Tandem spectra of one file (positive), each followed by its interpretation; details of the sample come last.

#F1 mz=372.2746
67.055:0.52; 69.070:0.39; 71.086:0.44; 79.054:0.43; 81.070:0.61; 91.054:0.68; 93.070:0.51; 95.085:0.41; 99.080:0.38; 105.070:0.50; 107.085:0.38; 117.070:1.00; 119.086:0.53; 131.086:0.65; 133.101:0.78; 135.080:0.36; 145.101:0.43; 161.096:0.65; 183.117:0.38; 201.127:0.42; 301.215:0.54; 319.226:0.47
Likely formula C20H34O5 ([M+NH4]+, ion C20H38NO5+). Likely class: Fatty Acyls. Estimated probability 0.94. Retention 3.3 min.
Structure candidates for C20H34O5 [M+NH4]+, most likely first: 13,14-dihydro-15-keto-PGF2alpha (LMFA03010027), CCCCCC(=O)CCC1C(O)CC(O)C1CC=CCCCC(=O)O, p=0.36; other, p=0.64
Annotated peaks: 319.226 C20H31O3+; 301.215 C20H29O2+; 201.127 C14H17O+; 183.117 C14H15+; 161.096 C11H13O+; 145.101 C11H13+; 135.080 C9H11O+; 133.101 C10H13+; 131.086 C10H11+; 119.086 C9H11+; 117.070 C9H9+; 107.085 C8H11+; 105.070 C8H9+; 99.080 C6H11O+; 95.085 C7H11+; 93.070 C7H9+; 91.054 C7H7+; 81.070 C6H9+; 79.054 C6H7+; 71.086 C5H11+; 69.070 C5H9+; 67.055 C5H7+

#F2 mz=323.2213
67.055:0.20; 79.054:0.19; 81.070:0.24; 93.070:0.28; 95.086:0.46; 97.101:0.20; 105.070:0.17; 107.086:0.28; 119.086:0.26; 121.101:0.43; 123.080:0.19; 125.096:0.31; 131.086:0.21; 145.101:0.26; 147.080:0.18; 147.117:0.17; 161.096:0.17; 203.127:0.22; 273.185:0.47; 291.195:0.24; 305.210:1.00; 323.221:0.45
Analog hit: FA 18:3;O2 | [M+H-H2O]+ | delta +30.0106 | +CH2O. 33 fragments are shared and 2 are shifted. That gives C19H31O4+. The scaffold is a hypothesis. Retention 3.3 min.
Annotated peaks: 323.221 C19H31O4+ precursor; 305.210 C19H29O3+; 161.096 C11H13O+; 147.117 C11H15+; 147.080 C10H11O+; 145.101 C11H13+; 131.086 C10H11+; 125.096 C8H13O+; 123.080 C8H11O+; 121.101 C9H13+; 119.086 C9H11+; 107.086 C8H11+; 105.070 C8H9+; 97.101 C7H13+; 95.086 C7H11+; 93.070 C7H9+; 81.070 C6H9+; 79.054 C6H7+; 67.055 C5H7+

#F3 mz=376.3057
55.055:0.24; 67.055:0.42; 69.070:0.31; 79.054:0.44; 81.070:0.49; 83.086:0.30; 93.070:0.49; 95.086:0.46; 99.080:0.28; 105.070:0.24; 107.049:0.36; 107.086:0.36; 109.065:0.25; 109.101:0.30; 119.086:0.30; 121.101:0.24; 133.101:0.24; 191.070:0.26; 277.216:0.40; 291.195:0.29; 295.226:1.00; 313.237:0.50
Likely formula C20H38O5 ([M+NH4]+, ion C20H42NO5+). Likely class: Fatty Acyls. Estimated probability 0.94. Retention 3.3 min.
Annotated peaks: 313.237 C18H33O4+; 295.226 C18H31O3+; 277.216 C18H29O2+; 133.101 C10H13+; 121.101 C9H13+; 119.086 C9H11+; 109.101 C8H13+; 109.065 C7H9O+; 107.086 C8H11+; 107.049 C7H7O+; 105.070 C8H9+; 99.080 C6H11O+; 95.086 C7H11+; 93.070 C7H9+; 83.086 C6H11+; 81.070 C6H9+; 79.054 C6H7+; 69.070 C5H9+; 67.055 C5H7+; 55.055 C4H7+

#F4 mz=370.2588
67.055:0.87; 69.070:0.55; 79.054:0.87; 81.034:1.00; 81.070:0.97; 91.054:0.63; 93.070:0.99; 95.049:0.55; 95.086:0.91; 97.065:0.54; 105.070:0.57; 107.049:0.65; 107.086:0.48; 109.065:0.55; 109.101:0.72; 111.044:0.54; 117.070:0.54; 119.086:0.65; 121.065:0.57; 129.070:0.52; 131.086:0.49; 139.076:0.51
The ion is C20H36NO5+. Estimated probability 1.00. Retention 3.4 min.
Annotated peaks: 139.076 C8H11O2+; 131.086 C10H11+; 129.070 C10H9+; 121.065 C8H9O+; 119.086 C9H11+; 117.070 C9H9+; 111.044 C6H7O2+; 109.101 C8H13+; 109.065 C7H9O+; 107.086 C8H11+; 107.049 C7H7O+; 105.070 C8H9+; 97.065 C6H9O+; 95.086 C7H11+; 95.049 C6H7O+; 93.070 C7H9+; 91.054 C7H7+; 81.070 C6H9+; 81.034 C5H5O+; 79.054 C6H7+; 69.070 C5H9+; 67.055 C5H7+

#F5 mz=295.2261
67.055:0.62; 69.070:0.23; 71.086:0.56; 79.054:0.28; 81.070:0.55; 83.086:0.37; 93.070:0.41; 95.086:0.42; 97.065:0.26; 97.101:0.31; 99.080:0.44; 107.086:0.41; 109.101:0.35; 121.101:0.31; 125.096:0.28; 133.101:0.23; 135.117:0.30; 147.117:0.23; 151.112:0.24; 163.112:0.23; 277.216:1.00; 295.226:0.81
The ion is C18H31O3+. Estimated probability 1.00. Retention 3.4 min.
Annotated peaks: 295.226 C18H31O3+ precursor; 277.216 C18H29O2+; 163.112 C11H15O+; 151.112 C10H15O+; 147.117 C11H15+; 135.117 C10H15+; 133.101 C10H13+; 125.096 C8H13O+; 121.101 C9H13+; 109.101 C8H13+; 107.086 C8H11+; 99.080 C6H11O+; 97.101 C7H13+; 97.065 C6H9O+; 95.086 C7H11+; 93.070 C7H9+; 83.086 C6H11+; 81.070 C6H9+; 79.054 C6H7+; 71.086 C5H11+; 69.070 C5H9+; 67.055 C5H7+

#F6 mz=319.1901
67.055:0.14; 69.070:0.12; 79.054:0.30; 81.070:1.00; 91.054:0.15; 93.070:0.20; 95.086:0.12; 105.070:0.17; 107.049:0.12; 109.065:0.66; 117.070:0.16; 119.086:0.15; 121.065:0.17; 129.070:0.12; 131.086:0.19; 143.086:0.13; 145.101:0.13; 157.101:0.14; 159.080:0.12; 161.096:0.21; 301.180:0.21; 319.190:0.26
The ion is C19H27O4+. Estimated probability 0.99. Retention 3.4 min.
Annotated peaks: 319.190 C19H27O4+ precursor; 301.180 C19H25O3+; 161.096 C11H13O+; 159.080 C11H11O+; 157.101 C12H13+; 145.101 C11H13+; 143.086 C11H11+; 131.086 C10H11+; 129.070 C10H9+; 121.065 C8H9O+; 119.086 C9H11+; 117.070 C9H9+; 109.065 C7H9O+; 107.049 C7H7O+; 105.070 C8H9+; 95.086 C7H11+; 93.070 C7H9+; 91.054 C7H7+; 81.070 C6H9+; 79.054 C6H7+; 69.070 C5H9+; 67.055 C5H7+

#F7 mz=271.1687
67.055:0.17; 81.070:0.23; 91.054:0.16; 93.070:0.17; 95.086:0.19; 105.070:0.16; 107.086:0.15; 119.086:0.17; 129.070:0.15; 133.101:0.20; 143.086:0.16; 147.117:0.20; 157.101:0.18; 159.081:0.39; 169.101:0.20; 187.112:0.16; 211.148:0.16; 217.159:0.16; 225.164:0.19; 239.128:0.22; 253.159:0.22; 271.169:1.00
The ion is C18H23O2+. Estimated probability 1.00. Retention 3.4 min.
Structure candidates, most likely first: Dienedione, CC12CCC3=C4CCC(=O)C=C4CCC3C1CCC2=O as [M+H]+, p=0.07; CCC=CCC1C(=O)C=CC1C=C=CCCCCC(=O)O as [M+H-H2O]+, p=0.04; CC1=C(C=CC#CC=CC=CC(=O)O)C(C)(C)CCC1 as [M+H]+, p=0.03; other, p=0.86
Annotated peaks: 271.169 C18H23O2+ precursor; 253.159 C18H21O+; 225.164 C17H21+; 217.159 C15H21O+; 211.148 C16H19+; 187.112 C13H15O+; 169.101 C13H13+; 159.081 C11H11O+; 157.101 C12H13+; 147.117 C11H15+; 143.086 C11H11+; 133.101 C10H13+; 129.070 C10H9+; 119.086 C9H11+; 107.086 C8H11+; 105.070 C8H9+; 95.086 C7H11+; 93.070 C7H9+; 91.054 C7H7+; 81.070 C6H9+; 67.055 C5H7+

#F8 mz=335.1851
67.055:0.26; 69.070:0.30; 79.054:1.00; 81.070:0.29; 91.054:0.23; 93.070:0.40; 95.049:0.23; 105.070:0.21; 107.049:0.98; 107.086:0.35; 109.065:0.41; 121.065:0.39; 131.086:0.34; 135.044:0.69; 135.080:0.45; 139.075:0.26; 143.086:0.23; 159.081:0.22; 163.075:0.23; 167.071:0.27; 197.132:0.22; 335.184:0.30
Likely formula C19H26O5 ([M+H]+, ion C19H27O5+). Estimated probability 0.81. Retention 3.4 min.
Annotated peaks: 335.184 C19H27O5+ precursor; 197.132 C15H17+; 167.071 C9H11O3+; 163.075 C10H11O2+; 159.081 C11H11O+; 143.086 C11H11+; 139.075 C8H11O2+; 135.080 C9H11O+; 135.044 C8H7O2+; 131.086 C10H11+; 121.065 C8H9O+; 109.065 C7H9O+; 107.086 C8H11+; 107.049 C7H7O+; 105.070 C8H9+; 95.049 C6H7O+; 93.070 C7H9+; 91.054 C7H7+; 81.070 C6H9+; 79.054 C6H7+; 69.070 C5H9+; 67.055 C5H7+

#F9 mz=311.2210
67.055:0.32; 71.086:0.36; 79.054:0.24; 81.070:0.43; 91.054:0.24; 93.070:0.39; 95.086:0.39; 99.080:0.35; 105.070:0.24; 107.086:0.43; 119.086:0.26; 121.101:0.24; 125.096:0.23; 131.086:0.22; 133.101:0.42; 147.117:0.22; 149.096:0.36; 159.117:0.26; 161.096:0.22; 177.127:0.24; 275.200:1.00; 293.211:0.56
The ion is C18H31O4+. Likely class: Fatty Acyls. Estimated probability 1.00. Retention 3.5 min.
Annotated peaks: 293.211 C18H29O3+; 275.200 C18H27O2+; 177.127 C12H17O+; 161.096 C11H13O+; 159.117 C12H15+; 149.096 C10H13O+; 147.117 C11H15+; 133.101 C10H13+; 131.086 C10H11+; 125.096 C8H13O+; 121.101 C9H13+; 119.086 C9H11+; 107.086 C8H11+; 105.070 C8H9+; 99.080 C6H11O+; 95.086 C7H11+; 93.070 C7H9+; 91.054 C7H7+; 81.070 C6H9+; 79.054 C6H7+; 71.086 C5H11+; 67.055 C5H7+

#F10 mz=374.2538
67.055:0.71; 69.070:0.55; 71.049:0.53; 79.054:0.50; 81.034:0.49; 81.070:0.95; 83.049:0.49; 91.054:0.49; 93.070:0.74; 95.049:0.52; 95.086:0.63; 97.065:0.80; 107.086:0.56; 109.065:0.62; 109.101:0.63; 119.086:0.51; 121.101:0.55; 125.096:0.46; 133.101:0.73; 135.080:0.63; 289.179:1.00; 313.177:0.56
Likely formula C19H32O6 ([M+NH4]+, ion C19H36NO6+). Likely class: Fatty Acyls. Estimated probability 0.97. Retention 3.5 min.
Annotated peaks: 289.179 C18H25O3+; 135.080 C9H11O+; 133.101 C10H13+; 125.096 C8H13O+; 121.101 C9H13+; 119.086 C9H11+; 109.101 C8H13+; 109.065 C7H9O+; 107.086 C8H11+; 97.065 C6H9O+; 95.086 C7H11+; 95.049 C6H7O+; 93.070 C7H9+; 91.054 C7H7+; 83.049 C5H7O+; 81.070 C6H9+; 81.034 C5H5O+; 79.054 C6H7+; 71.049 C4H7O+; 69.070 C5H9+; 67.055 C5H7+

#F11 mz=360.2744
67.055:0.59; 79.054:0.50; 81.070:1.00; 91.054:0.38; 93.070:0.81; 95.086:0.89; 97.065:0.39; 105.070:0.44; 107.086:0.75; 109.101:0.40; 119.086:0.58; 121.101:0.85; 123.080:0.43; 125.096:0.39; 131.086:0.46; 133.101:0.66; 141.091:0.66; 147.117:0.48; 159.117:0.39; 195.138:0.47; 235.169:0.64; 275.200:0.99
Likely formula C19H34O5 ([M+NH4]+, ion C19H38NO5+). Estimated probability 0.96. Retention 3.5 min.
Annotated peaks: 275.200 C18H27O2+; 195.138 C12H19O2+; 159.117 C12H15+; 147.117 C11H15+; 141.091 C8H13O2+; 133.101 C10H13+; 131.086 C10H11+; 125.096 C8H13O+; 123.080 C8H11O+; 121.101 C9H13+; 119.086 C9H11+; 109.101 C8H13+; 107.086 C8H11+; 105.070 C8H9+; 97.065 C6H9O+; 95.086 C7H11+; 93.070 C7H9+; 91.054 C7H7+; 81.070 C6H9+; 79.054 C6H7+; 67.055 C5H7+

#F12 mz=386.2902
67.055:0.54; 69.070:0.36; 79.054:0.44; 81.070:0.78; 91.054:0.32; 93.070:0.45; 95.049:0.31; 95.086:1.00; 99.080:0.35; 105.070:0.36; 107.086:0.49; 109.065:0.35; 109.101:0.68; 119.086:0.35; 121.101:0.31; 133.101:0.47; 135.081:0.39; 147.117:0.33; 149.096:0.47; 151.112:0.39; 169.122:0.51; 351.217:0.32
Best ion formula, uncertain: C21H40NO5+. Estimated probability 0.86. Retention 3.5 min.
Structure candidates for C21H36O5 [M+NH4]+, most likely first: Carboprost, CCCCCC(C)(O)C=CC1C(O)CC(O)C1CC=CCCCC(=O)O, p=0.10; other, p=0.90
Annotated peaks: 169.122 C10H17O2+; 151.112 C10H15O+; 149.096 C10H13O+; 147.117 C11H15+; 135.081 C9H11O+; 133.101 C10H13+; 121.101 C9H13+; 119.086 C9H11+; 109.101 C8H13+; 109.065 C7H9O+; 107.086 C8H11+; 105.070 C8H9+; 99.080 C6H11O+; 95.086 C7H11+; 95.049 C6H7O+; 93.070 C7H9+; 91.054 C7H7+; 81.070 C6H9+; 79.054 C6H7+; 69.070 C5H9+; 67.055 C5H7+

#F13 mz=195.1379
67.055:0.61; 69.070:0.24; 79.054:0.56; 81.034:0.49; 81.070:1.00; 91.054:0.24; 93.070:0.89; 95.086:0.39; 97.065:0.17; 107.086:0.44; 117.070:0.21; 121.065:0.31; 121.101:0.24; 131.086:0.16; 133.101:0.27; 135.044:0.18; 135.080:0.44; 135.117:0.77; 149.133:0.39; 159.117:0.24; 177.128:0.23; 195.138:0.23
The ion is C12H19O2+. Estimated probability 1.00. Retention 3.5 min.
Annotated peaks: 195.138 C12H19O2+ precursor; 177.128 C12H17O+; 159.117 C12H15+; 149.133 C11H17+; 135.117 C10H15+; 135.080 C9H11O+; 133.101 C10H13+; 131.086 C10H11+; 121.101 C9H13+; 121.065 C8H9O+; 117.070 C9H9+; 107.086 C8H11+; 97.065 C6H9O+; 95.086 C7H11+; 93.070 C7H9+; 91.054 C7H7+; 81.070 C6H9+; 81.034 C5H5O+; 79.054 C6H7+; 69.070 C5H9+; 67.055 C5H7+

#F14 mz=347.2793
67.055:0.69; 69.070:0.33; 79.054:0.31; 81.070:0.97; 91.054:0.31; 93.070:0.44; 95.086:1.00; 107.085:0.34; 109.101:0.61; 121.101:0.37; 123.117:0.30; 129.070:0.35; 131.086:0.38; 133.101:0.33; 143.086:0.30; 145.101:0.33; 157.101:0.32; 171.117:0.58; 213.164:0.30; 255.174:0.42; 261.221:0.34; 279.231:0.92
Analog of Cholic Acid, Methyl Ester (COC(=O)CCC(C)C1CCC2C3C(O)CC4CC(O)CCC4(C)C3CC(O)C12C); mass difference -76.0313, -C6H4. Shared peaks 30, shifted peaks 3. Formula C19H38O5, [M+H]+. The link is tentative. Retention 3.5 min.
Annotated peaks: 171.117 C13H15+; 157.101 C12H13+; 145.101 C11H13+; 143.086 C11H11+; 133.101 C10H13+; 131.086 C10H11+; 129.070 C10H9+; 123.117 C9H15+; 121.101 C9H13+; 109.101 C8H13+; 107.085 C8H11+; 95.086 C7H11+; 93.070 C7H9+; 91.054 C7H7+; 81.070 C6H9+; 79.054 C6H7+; 69.070 C5H9+; 67.055 C5H7+

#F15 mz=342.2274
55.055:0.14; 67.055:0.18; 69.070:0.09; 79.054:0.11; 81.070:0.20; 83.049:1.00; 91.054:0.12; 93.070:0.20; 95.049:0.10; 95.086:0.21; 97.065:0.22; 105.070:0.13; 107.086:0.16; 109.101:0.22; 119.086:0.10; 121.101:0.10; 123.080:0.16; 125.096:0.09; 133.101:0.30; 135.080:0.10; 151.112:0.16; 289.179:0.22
Likely formula C18H28O5 ([M+NH4]+, ion C18H32NO5+). Estimated probability 0.98. Retention 3.5 min.
Annotated peaks: 289.179 C18H25O3+; 151.112 C10H15O+; 135.080 C9H11O+; 133.101 C10H13+; 125.096 C8H13O+; 123.080 C8H11O+; 121.101 C9H13+; 119.086 C9H11+; 109.101 C8H13+; 107.086 C8H11+; 105.070 C8H9+; 97.065 C6H9O+; 95.086 C7H11+; 95.049 C6H7O+; 93.070 C7H9+; 91.054 C7H7+; 83.049 C5H7O+; 81.070 C6H9+; 79.054 C6H7+; 69.070 C5H9+; 67.055 C5H7+; 55.055 C4H7+

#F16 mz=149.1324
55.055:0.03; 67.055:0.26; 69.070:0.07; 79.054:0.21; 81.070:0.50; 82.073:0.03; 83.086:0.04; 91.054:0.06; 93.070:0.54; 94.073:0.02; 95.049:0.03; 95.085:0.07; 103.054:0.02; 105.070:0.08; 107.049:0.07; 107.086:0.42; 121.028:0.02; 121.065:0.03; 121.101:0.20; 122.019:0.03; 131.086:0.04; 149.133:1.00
The ion is C11H17+. Estimated probability 1.00. Retention 3.6 min.
Annotated peaks: 149.133 C11H17+ precursor; 121.101 C9H13+; 107.086 C8H11+; 105.070 C8H9+; 95.085 C7H11+; 93.070 C7H9+; 91.054 C7H7+; 83.086 C6H11+; 81.070 C6H9+; 79.054 C6H7+; 69.070 C5H9+; 67.055 C5H7+; 55.055 C4H7+

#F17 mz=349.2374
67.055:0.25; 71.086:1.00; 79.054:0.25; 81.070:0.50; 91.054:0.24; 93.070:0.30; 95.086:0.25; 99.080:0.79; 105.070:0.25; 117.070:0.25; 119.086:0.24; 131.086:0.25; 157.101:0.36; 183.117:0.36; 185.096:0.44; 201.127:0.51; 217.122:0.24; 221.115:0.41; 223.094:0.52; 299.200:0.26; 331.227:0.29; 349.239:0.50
The ion is C21H33O4+. Estimated probability 1.00. Retention 3.6 min.
Structure candidates, most likely first: CCCCCC(=O)C=CC1C(O)CC(O)C1CC=CCCCC(=O)OC as [M+H-H2O]+, p=0.09; CCCCCC(=O)CCC1C=CC(=O)C1CC=CCCCC(=O)OC as [M+H]+ (in silico), p=0.03; other, p=0.88
Annotated peaks: 349.239 C21H33O4+ precursor; 331.227 C21H31O3+; 299.200 C20H27O2+; 217.122 C14H17O2+; 201.127 C14H17O+; 185.096 C13H13O+; 183.117 C14H15+; 157.101 C12H13+; 131.086 C10H11+; 119.086 C9H11+; 117.070 C9H9+; 105.070 C8H9+; 99.080 C6H11O+; 95.086 C7H11+; 93.070 C7H9+; 91.054 C7H7+; 81.070 C6H9+; 79.054 C6H7+; 71.086 C5H11+; 67.055 C5H7+

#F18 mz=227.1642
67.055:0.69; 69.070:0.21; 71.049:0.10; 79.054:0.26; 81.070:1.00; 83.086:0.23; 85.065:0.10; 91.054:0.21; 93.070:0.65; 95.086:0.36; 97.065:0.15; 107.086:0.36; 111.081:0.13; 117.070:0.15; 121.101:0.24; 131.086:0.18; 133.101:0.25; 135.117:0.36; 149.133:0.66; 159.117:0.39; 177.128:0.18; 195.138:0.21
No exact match. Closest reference: Dodecanedioic acid, O=C(O)CCCCCCCCCCC(=O)O ([M+H-H2O]+ 213.1485), shifted by +14.0157 (+CH2). (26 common, 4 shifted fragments) Ion formula C13H23O3+. Treat the relationship as a lead only. Retention 3.6 min.
Annotated peaks: 159.117 C12H15+; 149.133 C11H17+; 135.117 C10H15+; 133.101 C10H13+; 131.086 C10H11+; 121.101 C9H13+; 117.070 C9H9+; 111.081 C7H11O+; 107.086 C8H11+; 97.065 C6H9O+; 95.086 C7H11+; 93.070 C7H9+; 91.054 C7H7+; 85.065 C5H9O+; 83.086 C6H11+; 81.070 C6H9+; 79.054 C6H7+; 71.049 C4H7O+; 69.070 C5H9+; 67.055 C5H7+

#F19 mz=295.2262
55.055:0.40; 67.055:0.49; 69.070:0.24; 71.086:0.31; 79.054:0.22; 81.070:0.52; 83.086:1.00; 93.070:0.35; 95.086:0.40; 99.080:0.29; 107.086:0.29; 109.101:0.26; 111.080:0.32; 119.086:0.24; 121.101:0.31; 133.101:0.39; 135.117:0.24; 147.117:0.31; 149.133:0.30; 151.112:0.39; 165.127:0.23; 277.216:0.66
The ion is C18H31O3+. Likely class: Fatty Acyls. Estimated probability 1.00. Retention 3.8 min.
Annotated peaks: 277.216 C18H29O2+; 165.127 C11H17O+; 151.112 C10H15O+; 149.133 C11H17+; 147.117 C11H15+; 135.117 C10H15+; 133.101 C10H13+; 121.101 C9H13+; 119.086 C9H11+; 111.080 C7H11O+; 109.101 C8H13+; 107.086 C8H11+; 99.080 C6H11O+; 95.086 C7H11+; 93.070 C7H9+; 83.086 C6H11+; 81.070 C6H9+; 79.054 C6H7+; 71.086 C5H11+; 69.070 C5H9+; 67.055 C5H7+; 55.055 C4H7+

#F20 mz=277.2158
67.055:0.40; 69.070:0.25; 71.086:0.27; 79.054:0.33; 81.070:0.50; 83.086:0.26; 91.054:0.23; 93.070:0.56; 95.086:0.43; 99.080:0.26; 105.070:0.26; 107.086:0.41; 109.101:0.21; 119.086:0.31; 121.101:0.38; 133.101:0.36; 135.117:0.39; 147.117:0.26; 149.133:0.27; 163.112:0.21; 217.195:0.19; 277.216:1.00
The ion is C18H29O2+. Estimated probability 1.00. Retention 3.8 min.
Annotated peaks: 277.216 C18H29O2+ precursor; 217.195 C16H25+; 163.112 C11H15O+; 149.133 C11H17+; 147.117 C11H15+; 135.117 C10H15+; 133.101 C10H13+; 121.101 C9H13+; 119.086 C9H11+; 109.101 C8H13+; 107.086 C8H11+; 105.070 C8H9+; 99.080 C6H11O+; 95.086 C7H11+; 93.070 C7H9+; 91.054 C7H7+; 83.086 C6H11+; 81.070 C6H9+; 79.054 C6H7+; 71.086 C5H11+; 69.070 C5H9+; 67.055 C5H7+

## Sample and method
Source given for the study: environmental samples
Instrument: Q Exactive
Study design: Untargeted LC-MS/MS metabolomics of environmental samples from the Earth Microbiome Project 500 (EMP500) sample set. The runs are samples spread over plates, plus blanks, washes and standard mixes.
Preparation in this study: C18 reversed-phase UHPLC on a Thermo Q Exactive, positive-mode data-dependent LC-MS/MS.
Run details: method: C18 reversed-phase UHPLC, Q Exactive, positive mode
Project: EMP 500 Metabolomics
